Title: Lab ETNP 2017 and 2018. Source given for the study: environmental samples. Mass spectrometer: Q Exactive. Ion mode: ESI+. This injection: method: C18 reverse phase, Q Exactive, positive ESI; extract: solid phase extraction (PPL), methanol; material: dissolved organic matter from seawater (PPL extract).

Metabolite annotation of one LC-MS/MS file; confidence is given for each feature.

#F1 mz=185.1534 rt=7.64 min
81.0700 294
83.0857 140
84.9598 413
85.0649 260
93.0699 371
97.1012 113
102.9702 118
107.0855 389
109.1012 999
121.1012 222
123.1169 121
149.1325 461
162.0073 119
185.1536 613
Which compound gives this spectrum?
C11H21O2+; most likely C11H20O2 as [M+H]+. No structure assigned.
Annotated peaks: 81.0700 = C6H9+ loss of C5H12O2; 83.0857 = C6H11+ loss of C5H10O2; 85.0649 = C5H9O+ loss of C6H12O; 93.0699 = C7H9+ loss of C4H12O2; 97.1012 = C7H13+ loss of C4H8O2; 107.0855 = C8H11+ loss of C3H10O2; 109.1012 = C8H13+ loss of C3H8O2; 121.1012 = C9H13+ loss of C2H8O2; 123.1169 = C9H15+ loss of C2H6O2; 149.1325 = C11H17+ loss of 2 H2O; 185.1536 = precursor

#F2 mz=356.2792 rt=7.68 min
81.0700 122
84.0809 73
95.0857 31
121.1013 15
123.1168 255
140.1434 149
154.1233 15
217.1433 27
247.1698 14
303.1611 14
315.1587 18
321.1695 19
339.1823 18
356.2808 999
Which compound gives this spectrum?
C20H38NO4+; most likely C20H37NO4 as [M+H]+. No structure assigned.
Annotated peaks: 81.0700 = C6H9+; 84.0809 = C5H10N+; 95.0857 = C7H11+; 121.1013 = C9H13+; 123.1168 = C9H15+; 140.1434 = C9H18N+; 154.1233 = C9H16NO+; 217.1433 = C11H21O4+ loss of C9H17N; 356.2808 = precursor

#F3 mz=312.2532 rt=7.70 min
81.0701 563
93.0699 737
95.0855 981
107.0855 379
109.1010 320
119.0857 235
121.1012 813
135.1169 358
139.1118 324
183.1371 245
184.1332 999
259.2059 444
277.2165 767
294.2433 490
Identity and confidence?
Ion formula C18H34NO3+; adduct and structure open.
Annotated peaks: 81.0701 = C6H9+; 93.0699 = C7H9+; 95.0855 = C7H11+; 107.0855 = C8H11+; 109.1010 = C8H13+; 119.0857 = C9H11+ loss of C9H23NO3; 121.1012 = C9H13+ loss of C9H21NO3; 135.1169 = C10H15+ loss of C8H19NO3; 139.1118 = C9H15O+ loss of C9H19NO2; 183.1371 = C11H19O2+ loss of C7H15NO; 184.1332 = C10H18NO2+ loss of C8H16O; 259.2059 = C18H27O+ loss of 2 H2O + NH3; 277.2165 = C18H29O2+ loss of H2O + NH3; 294.2433 = C18H32NO2+ loss of H2O

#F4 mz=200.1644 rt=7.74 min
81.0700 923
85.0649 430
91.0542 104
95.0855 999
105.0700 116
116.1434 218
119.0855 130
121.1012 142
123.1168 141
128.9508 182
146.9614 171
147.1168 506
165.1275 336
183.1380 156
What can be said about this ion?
Ion formula C11H22NO2+; adduct and structure open.
Annotated peaks: 81.0700 = C6H9+ loss of C5H13NO2; 85.0649 = C5H9O+ loss of C6H13NO; 91.0542 = C7H7+ loss of C4H15NO2; 95.0855 = C7H11+ loss of C4H11NO2; 105.0700 = C8H9+ loss of C3H13NO2; 116.1434 = C7H18N+ loss of C4H4O2; 119.0855 = C9H11+ loss of C2H11NO2; 121.1012 = C9H13+ loss of C2H9NO2; 123.1168 = C9H15+ loss of C2H7NO2; 147.1168 = C11H15+ loss of 2 H2O + NH3; 165.1275 = C11H17O+ loss of H2O + NH3; 183.1380 = C11H19O2+ loss of NH3

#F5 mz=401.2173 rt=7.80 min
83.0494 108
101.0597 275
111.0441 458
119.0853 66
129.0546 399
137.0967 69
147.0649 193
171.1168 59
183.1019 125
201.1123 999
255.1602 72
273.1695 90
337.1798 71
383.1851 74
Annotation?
Ion formula C20H33O8+; adduct and structure open.
Annotated peaks: 83.0494 = C5H7O+; 101.0597 = C5H9O2+; 111.0441 = C6H7O2+; 119.0853 = C9H11+; 129.0546 = C6H9O3+; 137.0967 = C9H13O+; 147.0649 = C6H11O4+; 171.1168 = C13H15+; 183.1019 = C10H15O3+; 201.1123 = C10H17O4+; 273.1695 = C14H25O5+ loss of C6H8O3

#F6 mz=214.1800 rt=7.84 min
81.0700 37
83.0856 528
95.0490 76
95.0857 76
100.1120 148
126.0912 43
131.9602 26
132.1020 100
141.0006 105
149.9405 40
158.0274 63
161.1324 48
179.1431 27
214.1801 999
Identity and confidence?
Ion formula C12H24NO2+; adduct and structure open.
Annotated peaks: 81.0700 = C6H9+ loss of C6H15NO2; 83.0856 = C6H11+ loss of C6H13NO2; 95.0490 = C6H7O+ loss of C6H17NO; 95.0857 = C7H11+ loss of C5H13NO2; 100.1120 = C6H14N+ loss of C6H10O2; 126.0912 = C7H12NO+ loss of C5H12O; 132.1020 = C6H14NO2+ loss of C6H10; 161.1324 = C12H17+ loss of 2 H2O + NH3; 179.1431 = C12H19O+ loss of H2O + NH3; 214.1801 = precursor

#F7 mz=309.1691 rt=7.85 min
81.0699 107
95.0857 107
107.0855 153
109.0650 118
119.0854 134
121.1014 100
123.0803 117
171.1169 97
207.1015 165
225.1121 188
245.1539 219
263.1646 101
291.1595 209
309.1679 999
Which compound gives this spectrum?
Ion formula C17H25O5+; adduct and structure open.
Annotated peaks: 81.0699 = C6H9+; 95.0857 = C7H11+; 107.0855 = C8H11+; 109.0650 = C7H9O+; 119.0854 = C9H11+ loss of C8H14O5; 121.1014 = C9H13+ loss of C8H12O5; 123.0803 = C8H11O+ loss of C9H14O4; 171.1169 = C13H15+ loss of C4H10O5; 207.1015 = C12H15O3+ loss of C5H10O2; 225.1121 = C12H17O4+ loss of C5H8O; 245.1539 = C16H21O2+ loss of CH2O2 + H2O; 263.1646 = C16H23O3+ loss of CH2O2; 291.1595 = C17H23O4+ loss of H2O; 309.1679 = precursor

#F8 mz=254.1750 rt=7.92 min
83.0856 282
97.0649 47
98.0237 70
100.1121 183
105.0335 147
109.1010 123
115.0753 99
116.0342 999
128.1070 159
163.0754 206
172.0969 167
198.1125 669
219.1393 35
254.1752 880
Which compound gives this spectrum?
C14H24NO3+; most likely C14H23NO3 as [M+H]+. No structure assigned.
Chance of each structure for C14H23NO3 [M+H]+: butyl (Z)-4-(cyclohexylamino)-4-oxobut-2-enoate, CCCCOC(=O)C=CC(=O)NC1CCCCC1: 0.32; 2-methylpropyl 4-(cyclohexylamino)-4-oxobut-2-enoate, CC(C)COC(=O)C=CC(=O)NC1CCCCC1: 0.23; something else: 0.45
Annotated peaks: 83.0856 = C6H11+ loss of C8H13NO3; 97.0649 = C6H9O+ loss of C8H15NO2; 98.0237 = C4H4NO2+ loss of C10H20O; 100.1121 = C6H14N+ loss of C8H10O3; 105.0335 = C7H5O+ loss of C7H19NO2; 109.1010 = C8H13+ loss of C6H11NO3; 115.0753 = C6H11O2+ loss of C8H13NO; 116.0342 = C4H6NO3+ loss of C10H18; 128.1070 = C7H14NO+ loss of C7H10O2; 172.0969 = C8H14NO3+ loss of C6H10; 198.1125 = C10H16NO3+ loss of C4H8; 254.1752 = precursor

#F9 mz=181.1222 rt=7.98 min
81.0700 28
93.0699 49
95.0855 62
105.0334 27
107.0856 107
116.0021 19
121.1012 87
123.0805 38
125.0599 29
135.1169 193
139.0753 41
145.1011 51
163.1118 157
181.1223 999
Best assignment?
Tentative: Dihydroactinidiolide (C11H16O2, [M+H]+), CC1(C)CCCC2(C)OC(=O)C=C12, or a close isomer.
Annotated peaks: 81.0700 = C6H9+ loss of C5H8O2; 93.0699 = C7H9+ loss of C4H8O2; 95.0855 = C7H11+ loss of C4H6O2; 107.0856 = C8H11+ loss of C3H6O2; 121.1012 = C9H13+ loss of C2H4O2; 123.0805 = C8H11O+ loss of C3H6O; 125.0599 = C7H9O2+ loss of C4H8; 135.1169 = C10H15+ loss of CH2O2; 139.0753 = C8H11O2+ loss of C3H6; 145.1011 = C11H13+ loss of 2 H2O; 163.1118 = C11H15O+ loss of H2O; 181.1223 = precursor

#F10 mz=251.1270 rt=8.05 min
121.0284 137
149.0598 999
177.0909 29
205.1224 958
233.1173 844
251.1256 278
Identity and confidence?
C14H19O4+; most likely C14H18O4 as [M+H]+. No structure assigned.
Chance of each structure for C14H18O4 [M+H]+: 5-(4-ethoxyphenyl)-3-methyl-5-oxopentanoic acid, CCOc1ccc(C(=O)CC(C)CC(=O)O)cc1: 0.22; 6-(4-ethoxyphenyl)-6-oxohexanoic acid, CCOc1ccc(C(=O)CCCCC(=O)O)cc1: 0.17; something else: 0.61
Annotated peaks: 121.0284 = C7H5O2+ loss of C7H14O2; 149.0598 = C9H9O2+ loss of C5H10O2; 205.1224 = C13H17O2+ loss of CH2O2; 233.1173 = C14H17O3+ loss of H2O; 251.1256 = precursor

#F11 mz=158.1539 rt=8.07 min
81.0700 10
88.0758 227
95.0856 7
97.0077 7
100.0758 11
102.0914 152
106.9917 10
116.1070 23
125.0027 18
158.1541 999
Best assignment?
C9H20NO+; most likely C9H19NO as [M+H]+. No structure assigned.
Chance of each structure for C9H19NO [M+H]+: Nonanamide, CCCCCCCCC(N)=O: 0.30; something else: 0.70
Annotated peaks: 81.0700 = C6H9+ loss of C3H11NO; 88.0758 = C4H10NO+ loss of C5H10; 100.0758 = C5H10NO+ loss of C4H10; 102.0914 = C5H12NO+ loss of C4H8; 116.1070 = C6H14NO+ loss of C3H6; 158.1541 = precursor

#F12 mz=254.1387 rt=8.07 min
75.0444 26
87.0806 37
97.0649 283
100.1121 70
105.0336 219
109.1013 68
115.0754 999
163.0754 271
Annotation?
Ion formula C13H20NO4+; adduct and structure open. Class: Benzene and substituted derivatives.
Annotated peaks: 97.0649 = C6H9O+ loss of C7H11NO3; 105.0336 = C7H5O+ loss of C6H15NO3; 109.1013 = C8H13+ loss of C5H7NO4; 115.0754 = C6H11O2+ loss of C7H9NO2; 163.0754 = C10H11O2+ loss of C3H9NO2

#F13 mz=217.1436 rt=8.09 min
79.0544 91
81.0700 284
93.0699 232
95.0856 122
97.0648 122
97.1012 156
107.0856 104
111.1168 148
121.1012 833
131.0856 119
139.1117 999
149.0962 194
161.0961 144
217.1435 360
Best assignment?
Formula C11H20O4, ion [M+H]+. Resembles 10-Methoxy-10-oxodecanoic acid (C(CCCCCCC(=O)OC)CC(=O)O) but not peak for peak; possibly an isomer. Lipid shorthand: FA 10:1;O2 methyl ester.
Annotated peaks: 79.0544 = C6H7+ loss of C5H14O4; 81.0700 = C6H9+ loss of C5H12O4; 93.0699 = C7H9+ loss of C4H12O4; 95.0856 = C7H11+ loss of C4H10O4; 97.0648 = C6H9O+ loss of C5H12O3; 97.1012 = C7H13+ loss of C4H8O4; 107.0856 = C8H11+ loss of C3H10O4; 111.1168 = C8H15+ loss of C3H6O4; 121.1012 = C9H13+ loss of C2H8O4; 131.0856 = C10H11+ loss of CH10O4; 139.1117 = C9H15O+ loss of C2H6O3; 149.0962 = C10H13O+ loss of CH8O3; 217.1435 = precursor

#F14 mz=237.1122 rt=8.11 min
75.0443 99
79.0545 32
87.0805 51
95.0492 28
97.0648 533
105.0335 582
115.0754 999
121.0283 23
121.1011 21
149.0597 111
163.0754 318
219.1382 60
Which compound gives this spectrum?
C13H17O4+; most likely C13H16O4 as [M+H]+. No structure assigned. Class: Benzene and substituted derivatives.
Annotated peaks: 75.0443 = C3H7O2+ loss of C10H10O2; 87.0805 = C5H11O+ loss of C8H6O3; 97.0648 = C6H9O+ loss of C7H8O3; 105.0335 = C7H5O+ loss of C6H12O3; 115.0754 = C6H11O2+ loss of C7H6O2; 149.0597 = C9H9O2+ loss of C4H8O2; 163.0754 = C10H11O2+ loss of C3H6O2

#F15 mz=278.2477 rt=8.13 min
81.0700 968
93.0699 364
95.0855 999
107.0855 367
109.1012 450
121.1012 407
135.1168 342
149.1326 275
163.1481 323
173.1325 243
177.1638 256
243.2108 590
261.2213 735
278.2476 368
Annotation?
Ion formula C18H32NO+; adduct and structure open.
Annotated peaks: 81.0700 = C6H9+ loss of C12H23NO; 93.0699 = C7H9+ loss of C11H23NO; 95.0855 = C7H11+ loss of C11H21NO; 107.0855 = C8H11+ loss of C10H21NO; 109.1012 = C8H13+ loss of C10H19NO; 121.1012 = C9H13+ loss of C9H19NO; 135.1168 = C10H15+ loss of C8H17NO; 149.1326 = C11H17+ loss of C7H15NO; 163.1481 = C12H19+ loss of C6H13NO; 177.1638 = C13H21+ loss of C5H11NO; 243.2108 = C18H27+ loss of H2O + NH3; 261.2213 = C18H29O+ loss of NH3; 278.2476 = precursor

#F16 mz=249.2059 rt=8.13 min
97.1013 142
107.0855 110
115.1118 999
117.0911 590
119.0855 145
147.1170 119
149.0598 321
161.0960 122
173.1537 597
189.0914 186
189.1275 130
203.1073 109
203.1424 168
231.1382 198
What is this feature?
C13H29O4+; most likely C13H28O4 as [M+H]+. No structure assigned. Class: Organooxygen compounds.
Annotated peaks: 97.1013 = C7H13+ loss of C6H16O4; 107.0855 = C8H11+ loss of C5H18O4; 115.1118 = C7H15O+ loss of C6H14O3; 117.0911 = C6H13O2+ loss of C7H16O2; 119.0855 = C9H11+ loss of C4H18O4; 147.1170 = C11H15+ loss of C2H14O4; 173.1537 = C10H21O2+ loss of C3H8O2

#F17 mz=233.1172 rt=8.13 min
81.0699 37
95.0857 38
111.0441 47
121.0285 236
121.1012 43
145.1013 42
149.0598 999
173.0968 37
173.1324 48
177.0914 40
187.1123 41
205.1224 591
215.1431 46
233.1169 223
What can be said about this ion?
Ion formula C14H17O3+; adduct and structure open. Class: Organooxygen compounds.
Annotated peaks: 111.0441 = C6H7O2+ loss of C8H10O; 121.0285 = C7H5O2+ loss of C7H12O; 121.1012 = C9H13+ loss of C5H4O3; 145.1013 = C11H13+ loss of C3H4O3; 149.0598 = C9H9O2+ loss of C5H8O; 177.0914 = C11H13O2+ loss of C3H4O; 187.1123 = C13H15O+ loss of CH2O2; 205.1224 = C13H17O2+ loss of CO; 233.1169 = precursor

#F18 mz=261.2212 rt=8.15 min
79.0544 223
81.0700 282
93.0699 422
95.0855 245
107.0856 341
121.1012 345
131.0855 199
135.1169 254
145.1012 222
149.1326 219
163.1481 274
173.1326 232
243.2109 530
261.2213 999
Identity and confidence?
Ion formula C18H29O+; adduct and structure open. Class: Fatty Acyls. Possibly an in-source product of F15.
Annotated peaks: 79.0544 = C6H7+ loss of C12H22O; 81.0700 = C6H9+ loss of C12H20O; 93.0699 = C7H9+ loss of C11H20O; 95.0855 = C7H11+ loss of C11H18O; 107.0856 = C8H11+ loss of C10H18O; 121.1012 = C9H13+ loss of C9H16O; 131.0855 = C10H11+ loss of C8H18O; 135.1169 = C10H15+ loss of C8H14O; 145.1012 = C11H13+ loss of C7H16O; 149.1326 = C11H17+ loss of C7H12O; 163.1481 = C12H19+ loss of C6H10O; 173.1326 = C13H17+ loss of C5H12O; 243.2109 = C18H27+ loss of H2O; 261.2213 = precursor

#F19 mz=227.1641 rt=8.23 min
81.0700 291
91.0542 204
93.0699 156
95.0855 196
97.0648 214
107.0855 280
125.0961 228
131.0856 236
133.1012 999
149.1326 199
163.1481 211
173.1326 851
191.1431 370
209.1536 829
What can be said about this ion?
Ion formula C13H23O3+; adduct and structure open.
Annotated peaks: 81.0700 = C6H9+ loss of C7H14O3; 91.0542 = C7H7+ loss of C6H16O3; 93.0699 = C7H9+ loss of C6H14O3; 95.0855 = C7H11+ loss of C6H12O3; 97.0648 = C6H9O+ loss of C7H14O2; 107.0855 = C8H11+ loss of C5H12O3; 125.0961 = C8H13O+ loss of C5H10O2; 131.0856 = C10H11+ loss of C3H12O3; 133.1012 = C10H13+ loss of C3H10O3; 149.1326 = C11H17+ loss of C2H6O3; 163.1481 = C12H19+ loss of CH2O2 + H2O; 173.1326 = C13H17+ loss of 3 H2O; 191.1431 = C13H19O+ loss of 2 H2O; 209.1536 = C13H21O2+ loss of H2O

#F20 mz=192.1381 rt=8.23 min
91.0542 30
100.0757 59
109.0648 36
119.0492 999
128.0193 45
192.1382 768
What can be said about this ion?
Ion formula C12H18NO+; adduct and structure open. Class: Benzene and substituted derivatives.
Annotated peaks: 100.0757 = C5H10NO+ loss of C7H8; 119.0492 = C8H7O+ loss of C4H11N; 192.1382 = precursor

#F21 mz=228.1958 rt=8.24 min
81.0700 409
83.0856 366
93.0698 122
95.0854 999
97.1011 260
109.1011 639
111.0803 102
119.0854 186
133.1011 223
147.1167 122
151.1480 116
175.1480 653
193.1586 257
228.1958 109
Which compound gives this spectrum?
Ion formula C13H26NO2+; adduct and structure open. Class: Fatty Acyls.
Annotated peaks: 81.0700 = C6H9+ loss of C7H17NO2; 83.0856 = C6H11+ loss of C7H15NO2; 93.0698 = C7H9+ loss of C6H17NO2; 95.0854 = C7H11+ loss of C6H15NO2; 97.1011 = C7H13+ loss of C6H13NO2; 109.1011 = C8H13+ loss of C5H13NO2; 111.0803 = C7H11O+ loss of C6H15NO; 119.0854 = C9H11+ loss of C4H15NO2; 133.1011 = C10H13+ loss of C3H13NO2; 147.1167 = C11H15+ loss of C2H11NO2; 151.1480 = C11H19+ loss of C2H7NO2; 175.1480 = C13H19+ loss of 2 H2O + NH3; 193.1586 = C13H21O+ loss of H2O + NH3; 228.1958 = precursor

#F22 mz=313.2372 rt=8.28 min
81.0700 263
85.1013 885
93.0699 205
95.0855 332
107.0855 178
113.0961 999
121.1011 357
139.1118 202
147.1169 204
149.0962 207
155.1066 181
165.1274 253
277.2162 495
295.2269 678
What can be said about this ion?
Ion formula C18H33O4+; adduct and structure open.
Chance of each structure for C18H32O4 [M+H]+: 10,12-dioxooctadecanoic acid, CCCCCCC(=O)CC(=O)CCCCCCCCC(=O)O: 0.13; something else: 0.87
Annotated peaks: 81.0700 = C6H9+; 85.1013 = C6H13+; 93.0699 = C7H9+; 95.0855 = C7H11+; 107.0855 = C8H11+; 113.0961 = C7H13O+; 121.1011 = C9H13+ loss of C9H20O4; 139.1118 = C9H15O+ loss of C9H18O3; 147.1169 = C11H15+ loss of C7H18O4; 149.0962 = C10H13O+ loss of C8H20O3; 155.1066 = C9H15O2+ loss of C9H18O2; 165.1274 = C11H17O+ loss of C7H16O3; 277.2162 = C18H29O2+ loss of 2 H2O; 295.2269 = C18H31O3+ loss of H2O

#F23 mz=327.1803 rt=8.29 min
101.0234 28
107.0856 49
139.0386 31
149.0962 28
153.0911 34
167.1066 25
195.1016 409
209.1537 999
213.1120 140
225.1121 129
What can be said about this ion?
Tentative composition C17H27O6+.
Annotated peaks: 107.0856 = C8H11+; 195.1016 = C11H15O3+ loss of C6H12O3; 209.1537 = C13H21O2+ loss of C4H6O4; 213.1120 = C11H17O4+ loss of C6H10O2; 225.1121 = C12H17O4+ loss of C5H10O2

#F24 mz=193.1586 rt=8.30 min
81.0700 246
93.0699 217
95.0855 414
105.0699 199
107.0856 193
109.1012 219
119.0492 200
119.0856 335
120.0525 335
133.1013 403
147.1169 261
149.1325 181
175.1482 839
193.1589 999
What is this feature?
Ion formula C13H21O+; adduct and structure open. May be an in-source fragment.
Annotated peaks: 81.0700 = C6H9+ loss of C7H12O; 93.0699 = C7H9+ loss of C6H12O; 95.0855 = C7H11+ loss of C6H10O; 105.0699 = C8H9+ loss of C5H12O; 107.0856 = C8H11+ loss of C5H10O; 109.1012 = C8H13+ loss of C5H8O; 119.0856 = C9H11+ loss of C4H10O; 133.1013 = C10H13+ loss of C3H8O; 147.1169 = C11H15+ loss of C2H6O; 149.1325 = C11H17+ loss of C2H4O; 175.1482 = C13H19+ loss of H2O; 193.1589 = precursor

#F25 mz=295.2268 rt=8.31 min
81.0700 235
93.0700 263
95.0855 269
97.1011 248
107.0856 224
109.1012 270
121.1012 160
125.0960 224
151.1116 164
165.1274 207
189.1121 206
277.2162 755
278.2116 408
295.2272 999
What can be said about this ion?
Ion formula C18H31O3+; adduct and structure open.
Annotated peaks: 81.0700 = C6H9+; 93.0700 = C7H9+; 95.0855 = C7H11+; 97.1011 = C7H13+ loss of C11H18O3; 107.0856 = C8H11+ loss of C10H20O3; 109.1012 = C8H13+ loss of C10H18O3; 121.1012 = C9H13+ loss of C9H18O3; 125.0960 = C8H13O+ loss of C10H18O2; 151.1116 = C10H15O+ loss of C8H16O2; 165.1274 = C11H17O+ loss of C7H14O2; 277.2162 = C18H29O2+ loss of H2O; 295.2272 = precursor

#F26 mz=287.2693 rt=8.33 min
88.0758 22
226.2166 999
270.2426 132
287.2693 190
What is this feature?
C16H35N2O2+; most likely C16H34N2O2 as [M+H]+. No structure assigned.
Chance of each structure for C16H34N2O2 [M+H]+: N-[2-(2-hydroxyethylamino)ethyl]dodecanamide, CCCCCCCCCCCC(=O)NCCNCCO: 0.23; something else: 0.77
Annotated peaks: 226.2166 = C14H28NO+ loss of C2H7NO; 270.2426 = C16H32NO2+ loss of NH3; 287.2693 = precursor

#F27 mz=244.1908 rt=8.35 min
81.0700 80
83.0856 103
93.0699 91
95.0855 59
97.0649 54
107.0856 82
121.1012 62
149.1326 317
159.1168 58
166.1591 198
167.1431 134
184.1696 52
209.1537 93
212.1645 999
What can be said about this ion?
C13H26NO3+; most likely C13H25NO3 as [M+H]+. No structure assigned. Class: Fatty Acyls.
Annotated peaks: 81.0700 = C6H9+ loss of C7H17NO3; 83.0856 = C6H11+ loss of C7H15NO3; 93.0699 = C7H9+ loss of C6H17NO3; 95.0855 = C7H11+ loss of C6H15NO3; 97.0649 = C6H9O+ loss of C7H17NO2; 107.0856 = C8H11+ loss of C5H15NO3; 121.1012 = C9H13+ loss of C4H13NO3; 149.1326 = C11H17+ loss of C2H9NO3; 159.1168 = C12H15+ loss of CH11NO3; 166.1591 = C11H20N+ loss of C2H6O3; 167.1431 = C11H19O+ loss of C2H7NO2; 184.1696 = C11H22NO+ loss of C2H4O2; 209.1537 = C13H21O2+ loss of H2O + NH3; 212.1645 = C12H22NO2+ loss of CH4O

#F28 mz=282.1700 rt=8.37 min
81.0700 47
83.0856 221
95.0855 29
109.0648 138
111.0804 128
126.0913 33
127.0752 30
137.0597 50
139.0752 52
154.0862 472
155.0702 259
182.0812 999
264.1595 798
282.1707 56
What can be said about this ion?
C15H24NO4+; most likely C15H23NO4 as [M+H]+. No structure assigned.
Annotated peaks: 81.0700 = C6H9+; 83.0856 = C6H11+ loss of C9H13NO4; 109.0648 = C7H9O+ loss of C8H15NO3; 111.0804 = C7H11O+ loss of C8H13NO3; 137.0597 = C8H9O2+ loss of C7H15NO2; 139.0752 = C8H11O2+ loss of C7H13NO2; 154.0862 = C8H12NO2+ loss of C7H12O2; 155.0702 = C8H11O3+ loss of C7H13NO; 182.0812 = C9H12NO3+ loss of C6H12O; 264.1595 = C15H22NO3+ loss of H2O; 282.1707 = precursor

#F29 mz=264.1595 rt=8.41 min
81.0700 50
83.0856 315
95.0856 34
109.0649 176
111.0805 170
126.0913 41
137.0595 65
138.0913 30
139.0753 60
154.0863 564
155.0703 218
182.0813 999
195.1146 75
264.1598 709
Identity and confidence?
Ion formula C15H22NO3+; adduct and structure open.
Annotated peaks: 81.0700 = C6H9+ loss of C9H13NO3; 83.0856 = C6H11+ loss of C9H11NO3; 109.0649 = C7H9O+ loss of C8H13NO2; 111.0805 = C7H11O+ loss of C8H11NO2; 126.0913 = C7H12NO+ loss of C8H10O2; 137.0595 = C8H9O2+ loss of C7H13NO; 139.0753 = C8H11O2+ loss of C7H11NO; 154.0863 = C8H12NO2+ loss of C7H10O; 155.0703 = C8H11O3+ loss of C7H11N; 182.0813 = C9H12NO3+ loss of C6H10; 264.1598 = precursor

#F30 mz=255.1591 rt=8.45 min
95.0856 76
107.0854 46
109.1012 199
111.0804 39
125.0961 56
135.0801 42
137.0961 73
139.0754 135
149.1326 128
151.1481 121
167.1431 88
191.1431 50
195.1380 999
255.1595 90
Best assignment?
Ion formula C14H23O4+; adduct and structure open.
Annotated peaks: 95.0856 = C7H11+ loss of C7H12O4; 107.0854 = C8H11+ loss of C6H12O4; 109.1012 = C8H13+ loss of C6H10O4; 125.0961 = C8H13O+ loss of C6H10O3; 135.0801 = C9H11O+ loss of C5H12O3; 137.0961 = C9H13O+ loss of C5H10O3; 139.0754 = C8H11O2+ loss of C6H12O2; 149.1326 = C11H17+ loss of C3H6O4; 151.1481 = C11H19+ loss of C3H4O4; 167.1431 = C11H19O+ loss of C3H4O3; 191.1431 = C13H19O+ loss of CH2O2 + H2O; 195.1380 = C12H19O2+ loss of C2H4O2; 255.1595 = precursor

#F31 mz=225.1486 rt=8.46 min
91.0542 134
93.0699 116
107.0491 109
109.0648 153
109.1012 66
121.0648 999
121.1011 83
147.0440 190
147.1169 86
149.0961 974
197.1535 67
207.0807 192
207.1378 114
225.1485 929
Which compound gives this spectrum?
Ion formula C13H21O3+; adduct and structure open.
Annotated peaks: 91.0542 = C7H7+ loss of C6H14O3; 93.0699 = C7H9+ loss of C6H12O3; 107.0491 = C7H7O+ loss of C6H14O2; 109.0648 = C7H9O+ loss of C6H12O2; 109.1012 = C8H13+ loss of C5H8O3; 121.0648 = C8H9O+ loss of C5H12O2; 121.1011 = C9H13+ loss of C4H8O3; 147.1169 = C11H15+ loss of C2H6O3; 149.0961 = C10H13O+ loss of C3H8O2; 197.1535 = C12H21O2+ loss of CO; 207.1378 = C13H19O2+ loss of H2O; 225.1485 = precursor

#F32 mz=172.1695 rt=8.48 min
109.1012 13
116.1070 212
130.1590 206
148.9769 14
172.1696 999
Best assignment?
C10H22NO+; most likely C10H21NO as [M+H]+. No structure assigned. Class: Carboxylic acids and derivatives.
Chance of each structure for C10H21NO [M+H]+: N,N-Dibutylacetamide, CCCCN(CCCC)C(C)=O: 0.17; something else: 0.83
Annotated peaks: 109.1012 = C8H13+ loss of C2H9NO; 116.1070 = C6H14NO+ loss of C4H8; 130.1590 = C8H20N+ loss of C2H2O; 172.1696 = precursor

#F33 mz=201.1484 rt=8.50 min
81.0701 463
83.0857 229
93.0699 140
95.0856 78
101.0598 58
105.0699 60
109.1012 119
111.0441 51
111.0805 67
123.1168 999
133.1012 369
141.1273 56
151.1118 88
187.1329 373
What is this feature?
Ion formula C11H21O3+; adduct and structure open. Class: Fatty Acyls.
Annotated peaks: 81.0701 = C6H9+ loss of C5H12O3; 83.0857 = C6H11+ loss of C5H10O3; 93.0699 = C7H9+ loss of C4H12O3; 95.0856 = C7H11+ loss of C4H10O3; 101.0598 = C5H9O2+ loss of C6H12O; 105.0699 = C8H9+ loss of C3H12O3; 109.1012 = C8H13+ loss of C3H8O3; 111.0805 = C7H11O+ loss of C4H10O2; 123.1168 = C9H15+ loss of C2H6O3; 133.1012 = C10H13+ loss of CH8O3; 141.1273 = C9H17O+ loss of C2H4O2; 151.1118 = C10H15O+ loss of CH6O2; 187.1329 = C10H19O3+ loss of CH2
